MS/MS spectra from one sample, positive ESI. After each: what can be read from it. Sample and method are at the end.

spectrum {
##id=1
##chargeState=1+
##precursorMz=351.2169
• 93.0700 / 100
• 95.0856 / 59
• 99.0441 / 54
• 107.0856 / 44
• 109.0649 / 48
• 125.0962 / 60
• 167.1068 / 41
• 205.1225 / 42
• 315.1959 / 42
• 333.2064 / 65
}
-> Ion formula C20H31O5+; adduct and structure open. Estimated probability 0.95. Observed at 582 s.

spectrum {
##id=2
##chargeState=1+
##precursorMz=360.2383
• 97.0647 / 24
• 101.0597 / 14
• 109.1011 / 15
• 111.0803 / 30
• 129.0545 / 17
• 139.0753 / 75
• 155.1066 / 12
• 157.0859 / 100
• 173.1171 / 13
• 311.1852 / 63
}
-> Ion formula C18H34NO6+; adduct and structure open. Estimated probability 1.00. Observed at 582 s.

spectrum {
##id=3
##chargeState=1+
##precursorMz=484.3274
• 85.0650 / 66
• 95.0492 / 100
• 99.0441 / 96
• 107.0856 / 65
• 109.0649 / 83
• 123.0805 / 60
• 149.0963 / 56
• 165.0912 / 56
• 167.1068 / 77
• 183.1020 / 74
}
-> Ion formula C26H46NO7+; adduct and structure open. Estimated probability 0.97. Observed at 583 s.

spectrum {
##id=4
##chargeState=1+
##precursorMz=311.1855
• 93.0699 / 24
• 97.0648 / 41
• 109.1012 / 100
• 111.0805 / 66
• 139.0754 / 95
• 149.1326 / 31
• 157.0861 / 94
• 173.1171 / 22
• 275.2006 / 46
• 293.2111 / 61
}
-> Assigned ions: 157.0861 C8H13O3+, 139.0754 C8H11O2+, 111.0805 C7H11O+, 109.1012 C8H13+. Ion formula C17H27O5+; adduct and structure open. Estimated probability 0.99. Observed at 583 s.

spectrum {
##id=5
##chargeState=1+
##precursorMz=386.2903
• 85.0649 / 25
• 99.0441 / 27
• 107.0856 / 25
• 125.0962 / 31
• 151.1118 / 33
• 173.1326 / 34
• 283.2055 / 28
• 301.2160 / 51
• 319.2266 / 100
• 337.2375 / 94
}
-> Fragments: 337.2375 C20H33O4+, 319.2266 C20H31O3+. C21H40NO5+; most likely C21H36O5 as [M+NH4]+. No structure assigned. Estimated probability 0.98. Observed at 584 s.

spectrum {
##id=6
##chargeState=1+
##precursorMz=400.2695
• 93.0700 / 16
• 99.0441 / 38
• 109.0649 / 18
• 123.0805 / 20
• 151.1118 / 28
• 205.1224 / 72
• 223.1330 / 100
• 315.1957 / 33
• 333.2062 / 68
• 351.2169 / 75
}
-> Assigned ions: 351.2169 C20H31O5+, 333.2062 C20H29O4+, 315.1957 C20H27O3+, 223.1330 C13H19O3+, 205.1224 C13H17O2+, 99.0441 C5H7O2+. Ion formula C21H38NO6+; adduct and structure open. Estimated probability 0.97. Observed at 584 s.

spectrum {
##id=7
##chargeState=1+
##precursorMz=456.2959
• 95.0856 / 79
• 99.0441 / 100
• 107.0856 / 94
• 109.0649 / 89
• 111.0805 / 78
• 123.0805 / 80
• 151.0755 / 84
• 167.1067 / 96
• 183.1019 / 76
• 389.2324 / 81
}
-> Fragments: 151.0755 C9H11O2+, 109.0649 C7H9O+, 107.0856 C8H11+, 99.0441 C5H7O2+. Ion formula C24H42NO7+; adduct and structure open. Estimated probability 0.91. Observed at 585 s.

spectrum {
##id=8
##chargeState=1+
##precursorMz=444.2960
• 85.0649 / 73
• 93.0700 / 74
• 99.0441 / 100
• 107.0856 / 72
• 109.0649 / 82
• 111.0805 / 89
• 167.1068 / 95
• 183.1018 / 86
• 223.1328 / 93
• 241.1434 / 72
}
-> Best ion formula, uncertain: C23H42NO7+. Estimated probability 0.82. Observed at 586 s.

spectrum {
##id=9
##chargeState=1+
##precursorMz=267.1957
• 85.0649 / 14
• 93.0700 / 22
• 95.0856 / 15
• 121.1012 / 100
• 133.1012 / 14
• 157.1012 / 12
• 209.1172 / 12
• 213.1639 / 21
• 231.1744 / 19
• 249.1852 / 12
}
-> Ion formula C16H27O3+; adduct and structure open. Estimated probability 1.00. Observed at 588 s.

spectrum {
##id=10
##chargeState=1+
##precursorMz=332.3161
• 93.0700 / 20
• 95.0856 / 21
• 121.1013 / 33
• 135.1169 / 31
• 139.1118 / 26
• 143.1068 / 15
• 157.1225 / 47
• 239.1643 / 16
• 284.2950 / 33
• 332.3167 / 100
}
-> Ion formula C19H42NO3+; adduct and structure open. This ion alone may not settle the call. Estimated probability 0.98. Observed at 589 s.

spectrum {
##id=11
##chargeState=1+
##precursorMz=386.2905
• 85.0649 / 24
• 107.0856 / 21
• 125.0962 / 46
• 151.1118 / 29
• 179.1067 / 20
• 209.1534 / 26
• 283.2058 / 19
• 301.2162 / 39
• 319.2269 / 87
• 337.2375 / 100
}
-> Ion formula C21H40NO5+; adduct and structure open. Estimated probability 0.99. Observed at 590 s.

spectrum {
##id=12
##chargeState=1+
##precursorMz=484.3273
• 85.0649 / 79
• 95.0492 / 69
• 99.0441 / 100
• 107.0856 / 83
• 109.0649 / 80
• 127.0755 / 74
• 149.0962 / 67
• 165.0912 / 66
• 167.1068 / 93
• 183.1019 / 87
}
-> C26H46NO7+; most likely C26H42O7 as [M+NH4]+. No structure assigned. Estimated probability 0.94. Observed at 590 s.

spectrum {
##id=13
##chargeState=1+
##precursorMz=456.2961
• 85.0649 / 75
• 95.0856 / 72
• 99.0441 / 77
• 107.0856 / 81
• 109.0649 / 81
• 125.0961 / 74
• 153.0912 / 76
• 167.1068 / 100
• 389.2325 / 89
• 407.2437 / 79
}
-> C24H42NO7+; most likely C24H38O7 as [M+NH4]+. No structure assigned. Estimated probability 0.90. Observed at 591 s.

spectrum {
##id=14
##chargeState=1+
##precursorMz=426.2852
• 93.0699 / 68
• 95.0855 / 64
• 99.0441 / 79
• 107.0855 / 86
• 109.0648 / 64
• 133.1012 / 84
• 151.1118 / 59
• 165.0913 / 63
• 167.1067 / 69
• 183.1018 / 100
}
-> Fragments: 183.1018 C10H15O3+, 107.0855 C8H11+, 99.0441 C5H7O2+. Ion formula C23H40NO6+; adduct and structure open. Estimated probability 0.97. Observed at 592 s.

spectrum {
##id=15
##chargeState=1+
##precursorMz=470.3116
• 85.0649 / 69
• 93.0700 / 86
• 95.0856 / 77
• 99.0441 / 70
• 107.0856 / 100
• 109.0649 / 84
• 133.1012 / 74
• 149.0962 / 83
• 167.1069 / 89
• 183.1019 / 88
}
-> Main product ions: 183.1019 C10H15O3+, 107.0856 C8H11+. Ion formula C25H44NO7+; adduct and structure open. Estimated probability 0.94. Observed at 593 s.

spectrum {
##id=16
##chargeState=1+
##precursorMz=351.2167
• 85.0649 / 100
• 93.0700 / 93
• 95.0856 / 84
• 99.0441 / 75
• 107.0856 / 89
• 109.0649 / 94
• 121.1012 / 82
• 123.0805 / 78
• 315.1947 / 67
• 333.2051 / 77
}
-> Main product ions: 109.0649 C7H9O+, 85.0649 C5H9O+. Ion formula C20H31O5+; adduct and structure open. Estimated probability 0.95. Observed at 593 s.

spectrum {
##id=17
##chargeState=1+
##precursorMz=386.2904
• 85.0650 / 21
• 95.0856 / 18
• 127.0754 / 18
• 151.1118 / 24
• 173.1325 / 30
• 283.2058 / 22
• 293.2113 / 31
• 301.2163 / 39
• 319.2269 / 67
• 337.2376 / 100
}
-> Ion formula C21H40NO5+; adduct and structure open. Estimated probability 0.99. Observed at 596 s.

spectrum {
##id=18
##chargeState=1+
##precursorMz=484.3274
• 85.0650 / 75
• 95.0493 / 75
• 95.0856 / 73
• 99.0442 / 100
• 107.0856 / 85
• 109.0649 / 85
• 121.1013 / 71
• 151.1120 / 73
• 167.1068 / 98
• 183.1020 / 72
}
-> Peaks explained: 109.0649 C7H9O+, 99.0442 C5H7O2+. C26H46NO7+; most likely C26H42O7 as [M+NH4]+. No structure assigned. Estimated probability 0.94. Observed at 596 s.

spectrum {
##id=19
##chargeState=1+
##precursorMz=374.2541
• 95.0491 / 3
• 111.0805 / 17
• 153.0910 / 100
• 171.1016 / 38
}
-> Peaks explained: 171.1016 C9H15O3+, 153.0910 C9H13O2+, 111.0805 C7H11O+. Ion formula C19H36NO6+; adduct and structure open. Estimated probability 0.98. Observed at 596 s.

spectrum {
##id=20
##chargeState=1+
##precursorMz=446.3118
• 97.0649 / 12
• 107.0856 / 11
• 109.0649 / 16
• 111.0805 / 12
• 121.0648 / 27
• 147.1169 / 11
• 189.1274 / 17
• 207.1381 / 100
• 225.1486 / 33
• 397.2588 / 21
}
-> C23H44NO7+; most likely C23H40O7 as [M+NH4]+. No structure assigned. Estimated probability 0.97. Observed at 598 s.

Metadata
Source given for the study: environmental samples
Mass spectrometer: Q Exactive
Study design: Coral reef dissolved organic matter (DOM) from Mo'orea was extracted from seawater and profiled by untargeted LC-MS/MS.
Material: seawater DOM (PPL extract)
Setting: coral reef, Mo'orea
Method: Q Exactive LC-MS/MS, PPL extract
Dataset: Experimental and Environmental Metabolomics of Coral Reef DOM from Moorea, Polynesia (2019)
